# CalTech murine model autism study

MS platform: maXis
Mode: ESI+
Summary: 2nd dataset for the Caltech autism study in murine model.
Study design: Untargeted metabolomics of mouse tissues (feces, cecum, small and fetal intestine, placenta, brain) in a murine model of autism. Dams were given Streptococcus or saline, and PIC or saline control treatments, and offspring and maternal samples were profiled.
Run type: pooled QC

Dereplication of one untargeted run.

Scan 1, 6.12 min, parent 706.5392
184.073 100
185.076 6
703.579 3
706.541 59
PC 30:0, C38H76NO8P, [M+H]+; phosphatidylcholine by its class-specific fragments.
Fragment ions: 706.541 C38H77NO8P+ precursor | 184.073 C5H15NO4P+

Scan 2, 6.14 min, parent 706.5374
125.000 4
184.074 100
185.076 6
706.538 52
Level 3: PC 30:0 | C38H76NO8P | [M+H]+.
Fragment ions: 706.538 C38H77NO8P+ precursor | 184.074 C5H15NO4P+ | 125.000 C2H6O4P+

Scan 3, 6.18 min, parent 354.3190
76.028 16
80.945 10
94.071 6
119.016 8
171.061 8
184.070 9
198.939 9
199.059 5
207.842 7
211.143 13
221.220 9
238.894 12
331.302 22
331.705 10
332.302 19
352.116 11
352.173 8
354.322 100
Not annotated.

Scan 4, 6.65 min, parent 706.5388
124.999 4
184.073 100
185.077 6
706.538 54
phosphatidylcholine; PC 30:0; C38H76NO8P; [M+H]+.
Fragment ions: 706.538 C38H77NO8P+ precursor | 184.073 C5H15NO4P+

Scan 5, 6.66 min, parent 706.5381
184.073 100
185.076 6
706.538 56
[M+H]+ of PC 30:0, C38H76NO8P (rule-based lipid annotation).
Fragment ions: 706.538 C38H77NO8P+ precursor | 184.073 C5H15NO4P+

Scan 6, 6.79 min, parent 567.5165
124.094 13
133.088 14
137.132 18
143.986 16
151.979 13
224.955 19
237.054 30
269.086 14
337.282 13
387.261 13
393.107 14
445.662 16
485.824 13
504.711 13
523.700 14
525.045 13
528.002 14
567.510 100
Not annotated.

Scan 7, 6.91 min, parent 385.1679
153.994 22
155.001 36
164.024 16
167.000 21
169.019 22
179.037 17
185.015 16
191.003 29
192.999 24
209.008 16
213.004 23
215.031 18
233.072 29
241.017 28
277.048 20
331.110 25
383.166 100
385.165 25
Unassigned.

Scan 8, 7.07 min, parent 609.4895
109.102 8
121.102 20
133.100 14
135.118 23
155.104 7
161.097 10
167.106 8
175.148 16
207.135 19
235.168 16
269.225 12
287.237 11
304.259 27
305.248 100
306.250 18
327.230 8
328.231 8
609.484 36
The ion is C40H65O4+. Estimated probability 1.00.
Fragment ions: 609.484 C40H65O4+ precursor | 327.230 C22H31O2+ | 305.248 C20H33O2+ | 287.237 C20H31O+ | 269.225 C20H29+ | 235.168 C15H23O2+ | 175.148 C13H19+ | 167.106 C10H15O2+ | 133.100 C10H13+ | 109.102 C8H13+

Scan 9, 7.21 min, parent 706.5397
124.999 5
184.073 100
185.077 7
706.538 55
Fragments are those of a phosphatidylcholine. Mass fits PC 30:0, C38H76NO8P, as [M+H]+. Only the total of carbons and double bonds is known.
Fragment ions: 706.538 C38H77NO8P+ precursor | 184.073 C5H15NO4P+ | 124.999 C2H6O4P+

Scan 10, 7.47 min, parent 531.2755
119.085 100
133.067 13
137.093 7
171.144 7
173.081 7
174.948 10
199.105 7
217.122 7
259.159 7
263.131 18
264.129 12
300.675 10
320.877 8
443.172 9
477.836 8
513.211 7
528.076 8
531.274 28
No confident match or formula.

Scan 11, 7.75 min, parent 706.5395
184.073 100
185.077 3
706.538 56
Fragments are those of a phosphatidylcholine. Mass fits PC 30:0, C38H76NO8P, as [M+H]+.
Fragment ions: 706.538 C38H77NO8P+ precursor | 184.073 C5H15NO4P+

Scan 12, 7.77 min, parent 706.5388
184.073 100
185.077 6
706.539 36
Likely formula C38H76NO8P ([M+H]+, ion C38H77NO8P+). Class: Glycerophospholipids. Estimated probability 1.00.
Fragment ions: 706.539 C38H77NO8P+ precursor | 184.073 C5H15NO4P+

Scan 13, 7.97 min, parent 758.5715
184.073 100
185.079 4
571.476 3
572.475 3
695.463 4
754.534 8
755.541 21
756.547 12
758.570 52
Likely formula C42H80NO8P ([M+H]+, ion C42H81NO8P+). Class: Glycerophospholipids. Estimated probability 0.94.
Fragment ions: 758.570 C42H81NO8P+ precursor | 184.073 C5H15NO4P+

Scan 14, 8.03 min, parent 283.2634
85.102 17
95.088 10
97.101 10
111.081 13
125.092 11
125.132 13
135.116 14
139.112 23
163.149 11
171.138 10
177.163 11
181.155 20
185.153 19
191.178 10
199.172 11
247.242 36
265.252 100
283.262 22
The ion is C18H35O2+. May be an in-source fragment. Estimated probability 1.00.
Fragment ions: 283.262 C18H35O2+ precursor | 265.252 C18H33O+ (loss of H2O) | 247.242 C18H31+ (loss of 2 H2O) | 185.153 C11H21O2+ (loss of C7H14) | 171.138 C10H19O2+ | 139.112 C9H15O+ | 135.116 C10H15+ | 125.132 C9H17+ | 111.081 C7H11O+ | 97.101 C7H13+ | 85.102 C6H13+

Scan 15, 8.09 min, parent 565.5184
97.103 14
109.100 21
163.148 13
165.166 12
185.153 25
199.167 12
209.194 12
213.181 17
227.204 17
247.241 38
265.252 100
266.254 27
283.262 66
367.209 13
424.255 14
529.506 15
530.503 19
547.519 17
The ion is C36H69O4+. Class: Fatty Acyls. Estimated probability 0.99.
Fragment ions: 530.503 C36H66O2+• | 283.262 C18H35O2+ | 265.252 C18H33O+ | 247.241 C18H31+ | 185.153 C11H21O2+ | 163.148 C12H19+ | 109.100 C8H13+

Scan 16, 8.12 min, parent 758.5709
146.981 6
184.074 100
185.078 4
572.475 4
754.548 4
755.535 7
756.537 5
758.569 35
Likely formula C42H80NO8P ([M+H]+, ion C42H81NO8P+). Class: Glycerophospholipids. Estimated probability 0.94.
Fragment ions: 758.569 C42H81NO8P+ precursor | 184.074 C5H15NO4P+

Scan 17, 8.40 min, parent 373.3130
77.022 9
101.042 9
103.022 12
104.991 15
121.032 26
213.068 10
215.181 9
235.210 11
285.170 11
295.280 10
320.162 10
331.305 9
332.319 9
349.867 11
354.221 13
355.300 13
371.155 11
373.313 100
No confident match or formula.

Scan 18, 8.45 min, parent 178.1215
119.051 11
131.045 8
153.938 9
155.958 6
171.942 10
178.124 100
No confident match or formula.

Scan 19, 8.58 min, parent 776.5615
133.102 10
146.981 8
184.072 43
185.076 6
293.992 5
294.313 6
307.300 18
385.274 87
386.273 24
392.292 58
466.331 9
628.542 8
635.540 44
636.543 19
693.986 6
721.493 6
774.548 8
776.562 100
The ion is C45H79NO7P+. Class: Glycerophospholipids. Estimated probability 1.00.
Fragment ions: 776.562 C45H79NO7P+ precursor | 635.540 C43H71O3+ | 466.331 C30H44NO3+ | 392.292 C20H43NO4P+ | 385.274 C25H37O3+ | 307.300 C21H39O+ | 184.072 C9H12O4+• | 133.102 C10H13+

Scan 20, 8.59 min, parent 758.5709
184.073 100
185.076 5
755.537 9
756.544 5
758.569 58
phosphatidylcholine; PC 34:2; C42H80NO8P; [M+H]+.
Fragment ions: 758.569 C42H81NO8P+ precursor | 184.073 C5H15NO4P+

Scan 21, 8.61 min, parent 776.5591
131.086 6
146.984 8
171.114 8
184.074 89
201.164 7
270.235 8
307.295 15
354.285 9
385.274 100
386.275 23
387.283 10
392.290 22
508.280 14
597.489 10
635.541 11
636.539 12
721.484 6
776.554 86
The ion is C45H79NO7P+. Class: Glycerophospholipids. Estimated probability 1.00.
Fragment ions: 776.554 C45H79NO7P+ precursor | 635.541 C43H71O3+ | 597.489 C39H65O4+ | 508.280 C27H43NO6P+ | 392.290 C20H43NO4P+ | 385.274 C25H37O3+ | 201.164 C15H21+ | 184.074 C5H15NO4P+ | 146.984 C4H4O4P+ | 131.086 C10H11+

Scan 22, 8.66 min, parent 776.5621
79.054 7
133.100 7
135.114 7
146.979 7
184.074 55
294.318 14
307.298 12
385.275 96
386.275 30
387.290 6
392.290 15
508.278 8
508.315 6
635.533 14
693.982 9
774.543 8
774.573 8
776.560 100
The ion is C45H79NO7P+. Class: Glycerophospholipids. Estimated probability 1.00.
Fragment ions: 776.560 C45H79NO7P+ precursor | 392.290 C20H43NO4P+ | 387.290 C25H39O3+ | 307.298 C21H39O+ | 184.074 C5H15NO4P+ | 79.054 C6H7+

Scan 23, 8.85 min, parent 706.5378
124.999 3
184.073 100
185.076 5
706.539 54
phosphatidylcholine; PC 30:0; C38H76NO8P; [M+H]+.
Fragment ions: 706.539 C38H77NO8P+ precursor | 184.073 C5H15NO4P+

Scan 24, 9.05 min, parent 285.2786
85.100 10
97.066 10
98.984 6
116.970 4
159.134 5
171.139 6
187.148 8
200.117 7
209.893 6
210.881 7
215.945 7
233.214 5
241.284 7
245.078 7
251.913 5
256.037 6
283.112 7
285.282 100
No annotation.

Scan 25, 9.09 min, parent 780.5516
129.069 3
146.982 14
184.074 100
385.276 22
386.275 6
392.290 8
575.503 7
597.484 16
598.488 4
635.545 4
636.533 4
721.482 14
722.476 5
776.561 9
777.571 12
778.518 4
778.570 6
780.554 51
The ion is C42H80NNaO8P+. Class: Glycerophospholipids. Another ion of the same compound would help confirm this. Estimated probability 0.98.
Fragment ions: 780.554 C42H80NNaO8P+ precursor | 575.503 C37H67O4+ | 385.276 C28H35N+• | 184.074 C5H15NO4P+ | 146.982 C2H5NaO4P+

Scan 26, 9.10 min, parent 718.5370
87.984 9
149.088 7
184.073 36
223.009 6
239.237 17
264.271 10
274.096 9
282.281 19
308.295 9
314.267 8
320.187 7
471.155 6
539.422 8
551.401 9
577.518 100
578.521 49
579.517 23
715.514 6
The ion is C39H77NO8P+. Class: Glycerophospholipids. Estimated probability 1.00.
Fragment ions: 577.518 C37H69O4+ | 539.422 C32H60O4P+ | 314.267 C18H36NO3+ | 308.295 C20H38NO+ | 239.237 C16H31O+ | 184.073 C5H15NO4P+

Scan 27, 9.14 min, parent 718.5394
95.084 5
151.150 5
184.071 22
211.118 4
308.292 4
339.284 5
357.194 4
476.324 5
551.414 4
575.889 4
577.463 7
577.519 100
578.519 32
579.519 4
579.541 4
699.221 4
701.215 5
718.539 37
The ion is C39H77NO8P+. Class: Glycerophospholipids. Estimated probability 1.00.
Fragment ions: 718.539 C39H77NO8P+ precursor | 577.519 C37H69O4+

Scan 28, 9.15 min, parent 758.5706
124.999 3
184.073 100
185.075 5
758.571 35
Lipid: PC 34:2 (C42H80NO8P, [M+H]+).
Fragment ions: 758.571 C42H81NO8P+ precursor | 184.073 C5H15NO4P+

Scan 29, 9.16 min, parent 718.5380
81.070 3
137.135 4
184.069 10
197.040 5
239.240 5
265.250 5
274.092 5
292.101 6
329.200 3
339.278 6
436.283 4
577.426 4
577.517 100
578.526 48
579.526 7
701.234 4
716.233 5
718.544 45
The ion is C39H77NO8P+. Class: Glycerophospholipids. Estimated probability 1.00.
Fragment ions: 718.544 C39H77NO8P+ precursor | 578.526 C33H73NO4P+ | 577.517 C37H69O4+
